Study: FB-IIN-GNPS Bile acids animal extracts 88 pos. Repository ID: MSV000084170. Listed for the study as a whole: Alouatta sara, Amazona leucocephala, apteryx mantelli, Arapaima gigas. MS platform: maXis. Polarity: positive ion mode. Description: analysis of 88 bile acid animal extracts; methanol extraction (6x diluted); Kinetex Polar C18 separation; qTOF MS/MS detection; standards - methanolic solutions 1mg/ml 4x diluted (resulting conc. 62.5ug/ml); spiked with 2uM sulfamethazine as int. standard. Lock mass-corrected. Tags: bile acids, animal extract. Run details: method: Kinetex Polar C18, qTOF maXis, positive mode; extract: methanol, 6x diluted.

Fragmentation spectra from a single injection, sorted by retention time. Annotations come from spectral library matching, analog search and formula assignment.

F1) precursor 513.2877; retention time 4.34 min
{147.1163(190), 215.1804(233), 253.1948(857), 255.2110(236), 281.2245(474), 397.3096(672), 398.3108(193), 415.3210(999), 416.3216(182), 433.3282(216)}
The ion is C27H45O7S+. Another ion of the same compound would help confirm this.
Peak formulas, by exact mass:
  415.3210 C27H43O3+ (loss of H2O4S)
  255.2110 C19H27+
  253.1948 C19H25+
  147.1163 C11H15+

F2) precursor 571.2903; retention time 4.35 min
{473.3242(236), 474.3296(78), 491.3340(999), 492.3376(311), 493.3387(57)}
Likely formula C27H48O9S ([M+Na]+, ion C27H48NaO9S+). Likely class: Steroids and steroid derivatives.
Peak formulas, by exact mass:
  491.3340 C27H48NaO6+ (loss of SO3)
  473.3242 C27H46NaO5+ (loss of H2O4S)
Ranked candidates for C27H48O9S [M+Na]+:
  5beta-scymnol sulfate, CC(CCC(O)C(CO)COS(=O)(=O)O)C1CCC2C3C(O)CC4CC(O)CCC4(C)C3CC(O)C12C: 30%
  something else: 70%

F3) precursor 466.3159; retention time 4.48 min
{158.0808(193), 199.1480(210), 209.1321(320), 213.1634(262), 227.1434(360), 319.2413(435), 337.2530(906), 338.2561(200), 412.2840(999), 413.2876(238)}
[M+H]+ of C26H43NO6. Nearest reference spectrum glycocholic acid, CC(CCC(=O)NCC(=O)O)C1CCC2C3C(O)CC4CC(O)CCC4(C)C3CC(O)C12C; the fit is partial, so an isomer is as likely. Alternative with the same formula: glycohyocholic acid (CC(CCC(=O)NCC(=O)O)C1CCC2C3C(O)C(O)C4CC(O)CCC4(C)C3CCC12C). Class: Lipids and lipid-like molecules > Steroids and steroid derivatives.
Peak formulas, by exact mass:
  412.2840 C26H38NO3+ (loss of 3 H2O)
  337.2530 C24H33O+
  319.2413 C24H31+
  227.1434 C16H19O+
  213.1634 C16H21+
  209.1321 C16H17+
  199.1480 C15H19+
  158.0808 C7H12NO3+

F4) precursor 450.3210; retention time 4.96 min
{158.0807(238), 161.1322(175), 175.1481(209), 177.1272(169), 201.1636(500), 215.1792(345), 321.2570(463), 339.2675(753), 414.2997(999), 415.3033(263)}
The ion is C26H44NO5+. Likely class: Steroids and steroid derivatives. Possibly formed in the source.
Peak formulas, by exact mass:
  414.2997 C26H40NO3+ (loss of 2 H2O)
  339.2675 C24H35O+
  321.2570 C24H33+
  215.1792 C16H23+
  201.1636 C15H21+
  177.1272 C12H17O+
  175.1481 C13H19+
  161.1322 C12H17+
  158.0807 C7H12NO3+

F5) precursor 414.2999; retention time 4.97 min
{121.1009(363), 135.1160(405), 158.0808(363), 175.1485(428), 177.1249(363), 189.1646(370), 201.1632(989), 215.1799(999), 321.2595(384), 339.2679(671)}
The ion is C26H40NO3+. Likely class: Steroids and steroid derivatives. Possibly formed in the source.
Peak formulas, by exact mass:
  339.2679 C24H35O+ (loss of C2H5NO2)
  215.1799 C16H23+
  201.1632 C15H21+
  175.1485 C13H19+
  158.0808 C7H12NO3+
  135.1160 C10H15+
  121.1009 C9H13+

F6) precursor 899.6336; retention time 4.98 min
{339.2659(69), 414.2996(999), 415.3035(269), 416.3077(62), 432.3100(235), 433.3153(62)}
The ion is C52H87N2O10+. Likely class: Steroids and steroid derivatives.
Peak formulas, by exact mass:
  432.3100 C26H42NO4+
  414.2996 C26H40NO3+
Ranked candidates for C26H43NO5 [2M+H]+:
  Glycoursodeoxycholic acid, CC(CCC(=O)NCC(=O)O)C1CCC2C3C(O)CC4CC(O)CCC4(C)C3CCC12C: 30%
  glycodeoxycholic acid, CC(CCC(=O)NCC(=O)O)C1CCC2C3CCC4CC(O)CCC4(C)C3CC(O)C12C: 6%
  Glycohyodeoxycholic acid, CC(CCC(=O)NCC(=O)O)C1CCC2C3CC(O)C4CC(O)CCC4(C)C3CCC12C: 5%
  something else: 59%

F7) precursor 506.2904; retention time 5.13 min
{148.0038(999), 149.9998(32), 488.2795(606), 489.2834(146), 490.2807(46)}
The ion is C26H45NNaO5S+. Likely class: Steroids and steroid derivatives.
Peak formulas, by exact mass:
  488.2795 C26H43NNaO4S+ (loss of H2O)

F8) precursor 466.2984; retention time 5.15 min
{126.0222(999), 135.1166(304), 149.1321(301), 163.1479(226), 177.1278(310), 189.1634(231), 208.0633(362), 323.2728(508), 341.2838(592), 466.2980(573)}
The ion is C26H44NO4S+. Likely class: Steroids and steroid derivatives.
Peak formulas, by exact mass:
  466.2980 precursor
  341.2838 C24H37O+
  323.2728 C24H35+
  208.0633 C7H14NO4S+
  189.1634 C14H21+
  177.1278 C12H17O+
  163.1479 C12H19+
  149.1321 C11H17+
  135.1166 C10H15+
  126.0222 C2H8NO3S+

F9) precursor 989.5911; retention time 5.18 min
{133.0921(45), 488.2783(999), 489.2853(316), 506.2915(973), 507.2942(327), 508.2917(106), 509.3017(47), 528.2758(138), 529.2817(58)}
The ion is C52H90N2NaO10S2+.

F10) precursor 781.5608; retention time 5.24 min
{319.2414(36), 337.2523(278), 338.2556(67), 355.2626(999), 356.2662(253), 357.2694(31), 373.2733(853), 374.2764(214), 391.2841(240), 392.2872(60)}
The ion is C48H77O8+. Likely class: Steroids and steroid derivatives.
Peak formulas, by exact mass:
  391.2841 C24H39O4+
  373.2733 C24H37O3+
  355.2626 C24H35O2+
  337.2523 C24H33O+

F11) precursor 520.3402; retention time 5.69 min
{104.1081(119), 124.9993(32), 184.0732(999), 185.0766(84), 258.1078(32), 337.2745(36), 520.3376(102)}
Fragments are those of a lysophosphatidylcholine. Mass fits LPC 18:2, C26H50NO7P, as [M+H]+. Double-bond position and branching are not determined.
Peak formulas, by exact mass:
  520.3376 precursor
  184.0732 C5H15NO4P+

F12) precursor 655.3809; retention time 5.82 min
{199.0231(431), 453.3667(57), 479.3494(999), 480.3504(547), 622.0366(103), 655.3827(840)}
Likely formula C36H56O9 ([M+Na]+, ion C36H56NaO9+).
Peak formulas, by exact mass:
  655.3827 precursor
  479.3494 C30H48NaO3+
  199.0231 C8H7O6+

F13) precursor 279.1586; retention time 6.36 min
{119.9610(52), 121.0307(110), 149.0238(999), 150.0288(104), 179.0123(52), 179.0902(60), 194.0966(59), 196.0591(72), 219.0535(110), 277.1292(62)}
Likely formula C16H22O4 ([M+H]+, ion C16H23O4+). Likely class: Benzene and substituted derivatives.
Peak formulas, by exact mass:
  149.0238 C8H5O3+
Ranked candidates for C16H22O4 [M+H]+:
  Dibutyl phthalate, CCCCOC(=O)c1ccccc1C(=O)OCCCC: 48%
  Diisobutyl phthalate, CC(C)COC(=O)c1ccccc1C(=O)OCC(C)C: 9%
  something else: 43%

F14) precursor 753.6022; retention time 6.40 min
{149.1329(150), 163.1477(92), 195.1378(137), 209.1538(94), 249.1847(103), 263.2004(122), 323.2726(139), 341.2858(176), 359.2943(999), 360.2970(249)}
The ion is C48H81O6+. Likely class: Steroids and steroid derivatives.
Peak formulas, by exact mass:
  359.2943 C24H39O2+
  323.2726 C24H35+
  263.2004 C17H27O2+
  249.1847 C16H25O2+
  209.1538 C13H21O2+
  195.1378 C12H19O2+
  163.1477 C12H19+
  149.1329 C11H17+

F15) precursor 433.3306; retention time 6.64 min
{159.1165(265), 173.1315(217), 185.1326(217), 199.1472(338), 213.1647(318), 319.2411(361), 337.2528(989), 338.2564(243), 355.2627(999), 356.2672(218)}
The ion is C27H45O4+. Likely class: Steroids and steroid derivatives.
Peak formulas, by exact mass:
  355.2627 C24H35O2+ (loss of C3H10O2)
  337.2528 C24H33O+ (loss of C3H12O3)
  319.2411 C24H31+
  199.1472 C15H19+
  185.1326 C14H17+
  173.1315 C13H17+
  159.1165 C12H15+
Ranked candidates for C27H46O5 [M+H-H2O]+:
  CC(C)OC(=O)CCC(C)C1CCC2C3C(O)CC4CC(O)CCC4(C)C3CC(O)C12C: 39%
  CCCOC(=O)CCC(C)C1CCC2C3C(O)CC4CC(O)CCC4(C)C3CC(O)C12C: 12%
  CC(C)OC1CC2CC(O)CCC2(C)C2CC(O)C3(C)C(C(C)CCC(=O)O)CCC3C12: 4%
  CC(C)OC1CCC2(C)C(C1)CC(O)C1C2CC(O)C2(C)C(C(C)CCC(=O)O)CCC12: 4%
  something else: 41%

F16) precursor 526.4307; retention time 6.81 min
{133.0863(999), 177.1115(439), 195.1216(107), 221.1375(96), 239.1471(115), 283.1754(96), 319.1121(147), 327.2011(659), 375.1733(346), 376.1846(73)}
Likely formula C27H56O8 ([M+NH4]+, ion C27H60NO8+). Likely class: Organooxygen compounds.
Peak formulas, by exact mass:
  327.2011 C14H31O8+
  283.1754 C12H27O7+
  195.1216 C8H19O5+
Ranked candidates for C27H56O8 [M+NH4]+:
  CCCCCCCCCCCCCOCCOCCOCCOCCOCCOCCOCCO: 17%
  CCCCCCCCCCCC(C)OCCOCCOCCOCCOCCOCCOCCO (in silico): 9%
  something else: 74%

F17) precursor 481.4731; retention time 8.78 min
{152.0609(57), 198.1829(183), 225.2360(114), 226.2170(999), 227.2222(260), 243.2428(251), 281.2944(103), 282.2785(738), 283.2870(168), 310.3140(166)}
Likely formula C30H60N2O2 ([M+H]+, ion C30H61N2O2+).
Peak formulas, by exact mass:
  282.2785 C18H36NO+
  281.2944 C18H37N2+
  243.2428 C14H31N2O+
  226.2170 C14H28NO+
Ranked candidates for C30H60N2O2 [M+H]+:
  CCCCCCCCCCCCCCCC(=O)NCCNC(=O)CCCCCCCCCCC (in silico): 18%
  something else: 82%

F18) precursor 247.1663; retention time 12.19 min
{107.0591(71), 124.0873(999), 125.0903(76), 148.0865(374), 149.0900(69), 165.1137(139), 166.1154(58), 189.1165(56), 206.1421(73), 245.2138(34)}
The ion is C12H19N6+. Another ion of the same compound would help confirm this.
Peak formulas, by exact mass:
  165.1137 C8H13N4+ (loss of C4H6N2)
  148.0865 C8H10N3+ (loss of C4H9N3)
  124.0873 C6H10N3+

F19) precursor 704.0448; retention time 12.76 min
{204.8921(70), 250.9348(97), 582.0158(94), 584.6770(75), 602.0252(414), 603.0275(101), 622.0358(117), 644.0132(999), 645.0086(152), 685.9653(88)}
Formula C20H22FN5O18S2 ([M+H]+), rings plus double bonds: 12. No structure assigned.
Peak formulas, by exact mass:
  645.0086 C18H18FN4O17S2+ (loss of C2H5NO)
  644.0132 C19H19FN3O17S2+ (loss of CH4N2O)
  622.0358 C19H17FN5O16S+ (loss of CH6O2S)
